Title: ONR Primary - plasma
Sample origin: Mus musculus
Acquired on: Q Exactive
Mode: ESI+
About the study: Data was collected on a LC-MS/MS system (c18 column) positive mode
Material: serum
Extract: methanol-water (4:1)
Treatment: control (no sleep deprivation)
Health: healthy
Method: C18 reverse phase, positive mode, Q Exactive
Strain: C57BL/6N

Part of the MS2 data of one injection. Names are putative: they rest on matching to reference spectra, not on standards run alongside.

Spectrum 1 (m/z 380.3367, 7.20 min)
# strong (above 15% of base peak)
57.0704 [C4H9+]; 71.0858 [C5H11+]; 85.1012 [C6H13+]; 89.0597; 133.0859; 195.1227 [C8H19O5+]; 363.3105 [C20H43O5+]
# weak (below 15%)
107.0702 [C4H11O3+]; 151.0965 [C6H15O4+]; 177.1120
-> [M+NH4]+ of C20H42O5: 3,6,9,12-Tetraoxatetracosan-1-ol, CCCCCCCCCCCCOCCOCCOCCOCCO, or an isomer much like it. Class: Organooxygen compounds.
Ranked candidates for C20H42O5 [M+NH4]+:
  3,6,9,12-Tetraoxatetracosan-1-ol, CCCCCCCCCCCCOCCOCCOCCOCCO, p=0.49
  2-[2-[2-[2-(5-methylundecoxy)ethoxy]ethoxy]ethoxy]ethanol, CCCCCCC(C)CCCCOCCOCCOCCOCCO, p=0.05
  other, p=0.46

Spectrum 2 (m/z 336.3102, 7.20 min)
# strong (above 15% of base peak)
57.0703 [C4H9+]; 71.0858 [C5H11+]; 85.1012 [C6H13+]; 89.0597; 133.0858; 151.0965 [C6H15O4+]
# weak (below 15%)
97.1015; 99.1167; 107.0703 [C4H11O3+]; 319.2835 [C18H39O4+]
-> [M+NH4]+ of C18H38O4: Triethylene Glycol Monododecyl Ether, CCCCCCCCCCCCOCCOCCOCCO, or an isomer much like it. Class: Organooxygen compounds.
Ranked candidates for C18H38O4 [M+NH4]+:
  Triethylene Glycol Monododecyl Ether, CCCCCCCCCCCCOCCOCCOCCO, p=0.39
  2-[2-[2-(10-methylundecoxy)ethoxy]ethoxy]ethanol, CC(C)CCCCCCCCCOCCOCCOCCO, p=0.03
  other, p=0.58

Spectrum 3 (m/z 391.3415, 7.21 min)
# strong (above 15% of base peak)
57.0704 [C4H9+]; 71.0858 [C5H11+]; 85.1013 [C6H13+]; 89.0597; 133.0858
# weak (below 15%)
73.0651; 107.0702 [C4H11O3+]; 151.0963; 177.1121; 195.1226 [C8H19O5+]
-> Ion formula C22H47O5+; adduct and structure open. Class: Organooxygen compounds.

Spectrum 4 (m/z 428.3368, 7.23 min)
# strong (above 15% of base peak)
57.0703 [C4H9+]; 71.0858 [C5H11+]; 85.1012 [C6H13+]; 89.0597; 121.0647 [C8H9O+]; 133.0858; 165.0909 [C10H13O2+]; 271.1535 [C14H23O5+]
# weak (below 15%)
177.1121; 209.1170 [C12H17O3+]
-> Ion formula C24H46NO5+; adduct and structure open.

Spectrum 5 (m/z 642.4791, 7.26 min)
# strong (above 15% of base peak)
87.0441 [C4H7O2+]; 89.0597 [C4H9O2+]; 133.0858; 177.1120 [C8H17O4+]
# weak (below 15%)
59.0496; 73.0286; 131.0703 [C6H11O3+]; 221.1389 [C10H21O5+]; 299.2575 [C18H35O3+]; 309.2779
-> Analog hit: Polidocanol | CCCCCCCCCCCCOCCOCCOCCOCCOCCOCCOCCOCCOCCO | [M+NH4]+ | delta +42.0106 | +C2H2O. (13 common, 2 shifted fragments) Likely C32H64O11, observed as [M+NH4]+. The scaffold is a hypothesis.

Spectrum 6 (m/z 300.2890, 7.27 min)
# strong (above 15% of base peak)
62.0605 [C2H8NO+]
# weak (below 15%)
57.0703 [C4H9+]; 69.0702 [C5H9+]; 71.0858 [C5H11+]; 81.0700 [C6H9+]; 83.0857 [C6H11+]; 85.1012 [C6H13+]; 95.0855 [C7H11+]; 283.2621 [C18H35O2+]; 300.2890 [C18H38NO2+ (precursor)]
-> Palmitoylethanolamide, C18H37NO2, [M+H]+, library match (level 2). SMILES CCCCCCCCCCCCCCCC(=O)NCCO The spectrum does not place double bonds or branches. Class: Organic acids and derivatives / Carboximidic acids and derivatives.

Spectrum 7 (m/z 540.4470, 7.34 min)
# strong (above 15% of base peak)
57.0704 [C4H9+]; 71.0858 [C5H11+]; 85.1013 [C6H13+]; 89.0598; 133.0858
# weak (below 15%)
73.0651 [C4H9O+]; 97.1012 [C7H13+]; 117.0910 [C6H13O2+]; 177.1121; 327.2008 [C14H31O8+]
-> C28H62NO8+; most likely C28H58O8 as [M+NH4]+. No structure assigned. Class: Organooxygen compounds.
Ranked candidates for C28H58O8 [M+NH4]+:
  CCCCCCCCCCCCCCOCCOCCOCCOCCOCCOCCOCCO, p=0.48
  other, p=0.52

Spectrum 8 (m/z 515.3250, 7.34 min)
# strong (above 15% of base peak)
57.0704 [C4H9+]; 71.0858 [C5H11+]; 85.1013 [C6H13+]; 89.0597 [C4H9O2+]; 133.0858
# weak (below 15%)
121.0649 [C8H9O+]; 165.0909 [C10H13O2+]; 177.1122 [C8H17O4+]; 239.1486 [C10H23O6+]; 435.3669 [C24H51O6+]
-> Ion formula C24H51O9S+; adduct and structure open. This ion alone may not settle the call.

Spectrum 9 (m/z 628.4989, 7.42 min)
# strong (above 15% of base peak)
57.0703 [C4H9+]; 71.0858 [C5H11+]; 85.1013 [C6H13+]; 89.0597 [C4H9O2+]; 133.0858
# weak (below 15%)
73.0650 [C4H9O+]; 87.0441 [C4H7O2+]; 97.1012 [C7H13+]; 117.0910 [C6H13O2+]; 177.1120 [C8H17O4+]
-> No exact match. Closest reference: Polidocanol, CCCCCCCCCCCCOCCOCCOCCOCCOCCOCCOCCOCCOCCO ([M+NH4]+ 600.4681), shifted by +28.0313 (+C2H4). 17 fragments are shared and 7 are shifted. Likely C32H66O10, observed as [M+NH4]+. Most simply C2H4 more (chain two carbons longer, or two methyls), position undetermined.

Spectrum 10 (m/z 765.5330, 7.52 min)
# strong (above 15% of base peak)
765.5334 [C38H78NaO13+ (precursor)]
# weak (below 15%)
57.0703 [C4H9+]; 71.0857 [C5H11+]; 73.0287 [C3H5O2+]; 87.0442 [C4H7O2+]; 89.0598 [C4H9O2+]; 90.0630; 133.0860; 177.1127 [C8H17O4+]; 188.1031
-> C38H78NaO13+; most likely C38H78O13 as [M+Na]+. No structure assigned. Class: Organooxygen compounds. This ion alone may not settle the call.

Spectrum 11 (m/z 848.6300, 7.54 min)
# strong (above 15% of base peak)
57.0704 [C4H9+]; 71.0858 [C5H11+]; 85.1013 [C6H13+]; 89.0597 [C4H9O2+]; 133.0859
# weak (below 15%)
73.0651 [C4H9O+]; 87.0441 [C4H7O2+]; 97.1012 [C7H13+]; 117.0909 [C6H13O2+]; 177.1121 [C8H17O4+]
-> C42H90NO15+; most likely C42H86O15 as [M+NH4]+. No structure assigned. Class: Organooxygen compounds.
Ranked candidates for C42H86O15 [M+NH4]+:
  CCCCCCCCCCCCCCOCCOCCOCCOCCOCCOCCOCCOCCOCCOCCOCCOCCOCCOCCO, p=0.30
  other, p=0.70

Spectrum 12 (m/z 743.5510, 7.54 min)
# strong (above 15% of base peak)
57.0704 [C4H9+]; 71.0858 [C5H11+]; 85.1013 [C6H13+]; 89.0598 [C4H9O2+]; 133.0858
# weak (below 15%)
73.0650 [C4H9O+]; 87.0441 [C4H7O2+]; 97.1012 [C7H13+]; 117.0909 [C6H13O2+]; 177.1121 [C8H17O4+]
-> Ion formula C38H79O13+; adduct and structure open. Class: Organooxygen compounds.

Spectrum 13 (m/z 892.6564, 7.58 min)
# strong (above 15% of base peak)
57.0704 [C4H9+]; 71.0858 [C5H11+]; 85.1013 [C6H13+]; 87.0441 [C4H7O2+]; 89.0597 [C4H9O2+]; 133.0859
# weak (below 15%)
73.0650 [C4H9O+]; 117.0910 [C6H13O2+]; 130.0862; 177.1121 [C8H17O4+]
-> C44H94NO16+; most likely C44H90O16 as [M+NH4]+. No structure assigned. Class: Organooxygen compounds.
Ranked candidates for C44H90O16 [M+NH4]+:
  CCCCCCCCCCCCCCOCCOCCOCCOCCOCCOCCOCCOCCOCCOCCOCCOCCOCCOCCOCCO, p=0.30
  other, p=0.70

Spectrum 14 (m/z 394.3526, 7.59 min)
# strong (above 15% of base peak)
57.0704 [C4H9+]; 71.0858 [C5H11+]; 85.1013 [C6H13+]; 89.0598; 133.0859; 195.1227 [C8H19O5+]; 377.3265 [C21H45O5+]
# weak (below 15%)
107.0702 [C4H11O3+]; 151.0967 [C6H15O4+]; 177.1123
-> C21H48NO5+; most likely C21H44O5 as [M+NH4]+. No structure assigned. Class: Organooxygen compounds.
Ranked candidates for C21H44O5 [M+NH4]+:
  2-[2-[2-(2-tridecoxyethoxy)ethoxy]ethoxy]ethanol, CCCCCCCCCCCCCOCCOCCOCCOCCO, p=0.30
  2-[2-[2-[2-(11-methyldodecoxy)ethoxy]ethoxy]ethoxy]ethanol, CC(C)CCCCCCCCCCOCCOCCOCCOCCO, p=0.05
  other, p=0.65

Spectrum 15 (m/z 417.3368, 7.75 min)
# strong (above 15% of base peak)
81.0701 [C6H9+]; 93.0700 [C7H9+]; 95.0856 [C7H11+]; 109.1013 [C8H13+]; 135.1167 [C10H15+]; 145.1012 [C11H13+]; 247.2419; 381.3153 [C27H41O+]; 399.3259 [C27H43O2+]; 417.3376 [C27H45O3+ (precursor)]
-> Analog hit: cholestan-6-oxo-3,5-diol (LMST01010126) | CC(C)CCCC(C)C1CCC2C3CC(=O)C4(O)CC(O)CCC4(C)C3CCC12C | [M+H-H2O]+ | delta +15.9949 | +O. (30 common, 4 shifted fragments) Ion formula C27H45O3+. Likely change: an extra oxygen (hydroxylated or oxidized form). The formula is firmer than the structure.

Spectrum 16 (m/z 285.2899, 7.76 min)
# strong (above 15% of base peak)
57.0704 [C4H9+]; 69.0702 [C5H9+]; 83.0857 [C6H11+]; 84.0890; 97.1012 [C7H13+]; 98.1045; 240.2321 [C15H30NO+]; 249.2487; 267.2590; 285.2893 [C17H37N2O+ (precursor)]
-> Ion formula C17H37N2O+; adduct and structure open.

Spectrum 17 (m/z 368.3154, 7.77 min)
# strong (above 15% of base peak)
86.0601 [C4H8NO+]; 88.0757 [C4H10NO+]; 106.0863 [C4H12NO2+]; 350.3052 [C22H40NO2+]; 368.3156 [C22H42NO3+ (precursor)]
# weak (below 15%)
81.0700 [C6H9+]; 95.0856 [C7H11+]; 104.0706 [C4H10NO2+]; 322.3102 [C21H40NO+]; 324.3260 [C21H42NO+]
-> C22H42NO3+; most likely C22H41NO3 as [M+H]+. No structure assigned.

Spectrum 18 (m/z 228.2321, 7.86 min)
# strong (above 15% of base peak)
84.0809 [C5H10N+]; 228.2322 [C14H30NO+ (precursor)]
# weak (below 15%)
55.0548 [C4H7+]; 57.0703 [C4H9+]; 69.0702 [C5H9+]; 70.0654 [C4H8N+]; 83.0857 [C6H11+]; 97.1013 [C7H13+]; 164.9843; 210.2215 [C14H28N+]
-> C14H30NO+; most likely C14H29NO as [M+H]+. No structure assigned.

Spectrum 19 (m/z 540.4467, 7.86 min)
# strong (above 15% of base peak)
57.0704 [C4H9+]; 71.0858 [C5H11+]; 85.1013 [C6H13+]; 89.0598; 133.0859
# weak (below 15%)
73.0651 [C4H9O+]; 97.1012 [C7H13+]; 117.0909 [C6H13O2+]; 177.1121; 327.2008 [C14H31O8+]
-> C28H62NO8+; most likely C28H58O8 as [M+NH4]+. No structure assigned. Class: Organooxygen compounds.
Ranked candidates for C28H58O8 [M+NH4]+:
  CCCCCCCCCCCCCCOCCOCCOCCOCCOCCOCCOCCO, p=0.48
  other, p=0.52

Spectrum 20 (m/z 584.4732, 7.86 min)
# strong (above 15% of base peak)
57.0704 [C4H9+]; 71.0858 [C5H11+]; 85.1013 [C6H13+]; 89.0597 [C4H9O2+]; 133.0859
# weak (below 15%)
73.0651 [C4H9O+]; 87.0441 [C4H7O2+]; 97.1012 [C7H13+]; 117.0909 [C6H13O2+]; 177.1121 [C8H17O4+]
-> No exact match. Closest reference: Polidocanol, CCCCCCCCCCCCOCCOCCOCCOCCOCCOCCOCCOCCOCCO ([M+NH4]+ 600.4681), shifted by -15.9949 (-O). (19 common, 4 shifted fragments) Ion C30H66NO9+, neutral C30H62O9. Suggests one oxygen fewer (a deoxy form).

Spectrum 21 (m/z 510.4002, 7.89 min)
# strong (above 15% of base peak)
57.0704 [C4H9+]; 59.0496 [C3H7O+]; 71.0858 [C5H11+]; 85.1013 [C6H13+]; 87.0442 [C4H7O2+]; 89.0597 [C4H9O2+]; 103.0389 [C4H7O3+]; 103.0752 [C5H11O2+]; 133.0859; 147.1017 [C7H15O3+]
-> C26H56NO8+; most likely C26H52O8 as [M+NH4]+. No structure assigned.
Ranked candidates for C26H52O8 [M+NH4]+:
  CCCCCCCCCCCCCCOCCOCCOCCOCCOCCOCC(=O)O, p=0.13
  other, p=0.87

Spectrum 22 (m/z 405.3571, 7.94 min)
# strong (above 15% of base peak)
57.0704 [C4H9+]; 71.0858 [C5H11+]; 85.1013 [C6H13+]; 89.0598; 133.0859; 195.1226 [C8H19O5+]
# weak (below 15%)
107.0702 [C4H11O3+]; 151.0967 [C6H15O4+]; 177.1120; 405.3538 [C23H49O5+ (precursor)]
-> Ion formula C23H49O5+; adduct and structure open. Class: Organooxygen compounds.

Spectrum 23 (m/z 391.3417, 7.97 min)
# strong (above 15% of base peak)
57.0704 [C4H9+]; 71.0858 [C5H11+]; 85.1013 [C6H13+]; 89.0597; 133.0858
# weak (below 15%)
83.0857; 107.0702 [C4H11O3+]; 151.0965 [C6H15O4+]; 177.1120; 195.1226 [C8H19O5+]
-> Ion formula C22H47O5+; adduct and structure open. Class: Organooxygen compounds.

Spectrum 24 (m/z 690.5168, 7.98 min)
# strong (above 15% of base peak)
57.0704 [C4H9+]; 89.0597; 133.0858; 177.1120; 347.2939 [C23H39O2+]
# weak (below 15%)
71.0858 [C5H11+]; 87.0440 [C4H7O2+]; 121.0647 [C8H9O+]; 147.0804 [C10H11O+]; 149.0961 [C10H13O+]
-> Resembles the [M+NH4]+ spectrum of Nonoxynol-9 (CCCCCCCCCc1ccc(OCCOCCOCCOCCOCCOCCOCCOCCOCCO)cc1, m/z 634.4525); the precursor differs by +C4H8. (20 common, 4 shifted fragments) So [M+NH4]+ of C37H68O10. The formula is firmer than the structure.

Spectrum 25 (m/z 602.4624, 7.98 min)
# strong (above 15% of base peak)
57.0704 [C4H9+]; 71.0858 [C5H11+]; 89.0598; 121.0648 [C8H9O+]; 133.0859; 177.1121; 347.2945
# weak (below 15%)
85.1013 [C6H13+]; 147.0806 [C10H11O+]; 149.0963 [C10H13O+]
-> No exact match. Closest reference: Nonoxynol-9, CCCCCCCCCc1ccc(OCCOCCOCCOCCOCCOCCOCCOCCOCCO)cc1 ([M+NH4]+ 634.4525), shifted by -31.9898 (-O2). (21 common, 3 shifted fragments) Likely C33H60O8, observed as [M+NH4]+. Probably two oxygens fewer; the site is not known. The scaffold is a hypothesis.

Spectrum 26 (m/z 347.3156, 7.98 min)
# strong (above 15% of base peak)
57.0704 [C4H9+]; 71.0858 [C5H11+]; 85.1013 [C6H13+]; 89.0597; 133.0859; 151.0965 [C6H15O4+]
# weak (below 15%)
69.0702; 73.0651; 83.0856; 107.0703
-> Ion formula C20H43O4+; adduct and structure open. Class: Organooxygen compounds.

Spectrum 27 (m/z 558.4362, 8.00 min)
# strong (above 15% of base peak)
57.0704 [C4H9+]; 71.0858 [C5H11+]; 89.0598; 121.0648 [C8H9O+]; 133.0859; 149.0962 [C10H13O+]; 177.1120; 291.2313 [C19H31O2+]; 485.3471 [C27H49O7+]
# weak (below 15%)
147.0805 [C10H11O+]
-> Ion formula C31H60NO7+; adduct and structure open. Class: Benzene and substituted derivatives.

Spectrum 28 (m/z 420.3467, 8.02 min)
# strong (above 15% of base peak)
171.1380 [C10H19O2+]; 420.3449 [C26H46NO3+ (precursor)]
# weak (below 15%)
57.0704 [C4H9+]; 73.0287; 172.1414
-> Ion formula C26H46NO3+; adduct and structure open.

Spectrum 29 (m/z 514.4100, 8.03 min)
# strong (above 15% of base peak)
57.0704 [C4H9+]; 71.0858 [C5H11+]; 89.0598; 121.0649 [C8H9O+]; 133.0859; 165.0910 [C10H13O2+]; 258.1696 [C13H24NO4+]; 315.1799 [C16H27O6+]; 371.2428 [C20H35O6+]; 441.3205 [C25H45O6+]
-> Ion formula C29H56NO6+; adduct and structure open. Class: Benzene and substituted derivatives.

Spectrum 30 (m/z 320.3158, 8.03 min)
# strong (above 15% of base peak)
57.0704 [C4H9+]; 71.0858 [C5H11+]; 85.1014 [C6H13+]; 89.0598; 107.0703 [C4H11O3+]
# weak (below 15%)
69.0703 [C5H9+]; 95.0855 [C7H11+]; 223.1494; 243.7508; 279.2315
-> C18H42NO3+; most likely C18H38O3 as [M+NH4]+. No structure assigned.
Ranked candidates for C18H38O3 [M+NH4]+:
  2-(2-tetradecoxyethoxy)ethanol, CCCCCCCCCCCCCCOCCOCCO, p=0.50
  other, p=0.50

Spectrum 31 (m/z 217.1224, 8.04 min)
# strong (above 15% of base peak)
57.0704 [C4H9+]; 161.0598 [C10H9O2+]; 217.1225 [C14H17O2+ (precursor)]
# weak (below 15%)
105.0698; 133.0647 [C9H9O+]; 134.9541; 135.9263; 152.9642; 153.9367; 162.0632
-> Ion formula C14H17O2+; adduct and structure open. Possibly formed in the source.

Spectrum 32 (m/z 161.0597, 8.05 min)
# strong (above 15% of base peak)
105.0699 [C8H9+]; 133.0648 [C9H9O+]; 161.0597 [C10H9O2+ (precursor)]
# weak (below 15%)
79.0546; 103.0542 [C8H7+]; 106.0731; 119.9571; 121.0282 [C7H5O2+]; 134.0684; 137.9800
-> Ion formula C10H9O2+; adduct and structure open.

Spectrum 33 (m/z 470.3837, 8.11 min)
# strong (above 15% of base peak)
57.0703 [C4H9+]; 71.0857 [C5H11+]; 85.1013 [C6H13+]; 89.0597; 121.0648 [C8H9O+]; 133.0859; 165.0911 [C10H13O2+]; 271.1537 [C14H23O5+]; 327.2166 [C18H31O5+]; 397.2958 [C23H41O5+]
-> C27H52NO5+; most likely C27H48O5 as [M+NH4]+. No structure assigned. Class: Benzene and substituted derivatives.

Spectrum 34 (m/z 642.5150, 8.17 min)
# strong (above 15% of base peak)
57.0704 [C4H9+]; 71.0858 [C5H11+]; 85.1013 [C6H13+]; 89.0598 [C4H9O2+]; 133.0859; 177.1121 [C8H17O4+]
# weak (below 15%)
59.0497; 73.0651 [C4H9O+]; 87.0441 [C4H7O2+]; 97.1010 [C7H13+]
-> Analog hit: Polidocanol | CCCCCCCCCCCCOCCOCCOCCOCCOCCOCCOCCOCCOCCO | [M+NH4]+ | delta +42.0470 | +C3H6. (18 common, 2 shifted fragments) Likely C33H68O10, observed as [M+NH4]+. Suggests C3H6 more (longer chain). The link is tentative.

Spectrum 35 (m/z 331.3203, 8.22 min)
# strong (above 15% of base peak)
57.0704 [C4H9+]; 71.0859 [C5H11+]; 85.1013 [C6H13+]; 89.0598; 107.0703 [C4H11O3+]
# weak (below 15%)
81.0704; 83.0857 [C6H11+]; 97.1011 [C7H13+]; 111.1167; 130.0865
-> C20H43O3+; most likely C20H42O3 as [M+H]+. No structure assigned. Class: Organooxygen compounds.
Ranked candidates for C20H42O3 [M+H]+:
  1-[2-(2-butoxyethoxy)ethoxy]dodecane, CCCCCCCCCCCCOCCOCCOCCCC, p=0.49
  2-(2-hexadecoxyethoxy)ethanol, CCCCCCCCCCCCCCCCOCCOCCO, p=0.09
  other, p=0.42

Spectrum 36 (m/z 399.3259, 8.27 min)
# strong (above 15% of base peak)
81.0700 [C6H9+]; 95.0855 [C7H11+]; 109.1012 [C8H13+]; 145.1011 [C11H13+]; 147.1168 [C11H15+]; 159.1169 [C12H15+]; 296.2944; 353.3205 [C26H41+]; 381.3149 [C27H41O+]; 399.3257 [C27H43O2+ (precursor)]
-> Ion formula C27H43O2+; adduct and structure open.

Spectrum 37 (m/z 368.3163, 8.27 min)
# strong (above 15% of base peak)
88.0758 [C4H10NO+]; 106.0863 [C4H12NO2+]; 368.3130 [C22H42NO3+ (precursor)]
# weak (below 15%)
67.0546 [C5H7+]; 70.0655 [C4H8N+]; 81.0701 [C6H9+]; 95.0855 [C7H11+]; 159.1168 [C12H15+]; 307.2628 [C20H35O2+]; 322.3103 [C21H40NO+]
-> [M+H]+ of FA 18:2 amide of diethanolamine, C22H41NO3.

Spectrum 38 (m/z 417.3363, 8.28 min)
# strong (above 15% of base peak)
81.0701 [C6H9+]; 95.0855 [C7H11+]; 109.1012 [C8H13+]; 145.1012 [C11H13+]; 147.1167 [C11H15+]; 159.1171 [C12H15+]; 353.3202 [C26H41+]; 371.3309 [C26H43O+]; 381.3147 [C27H41O+]; 399.3252 [C27H43O2+]
-> Ion formula C27H45O3+; adduct and structure open. Class: Steroids and steroid derivatives.
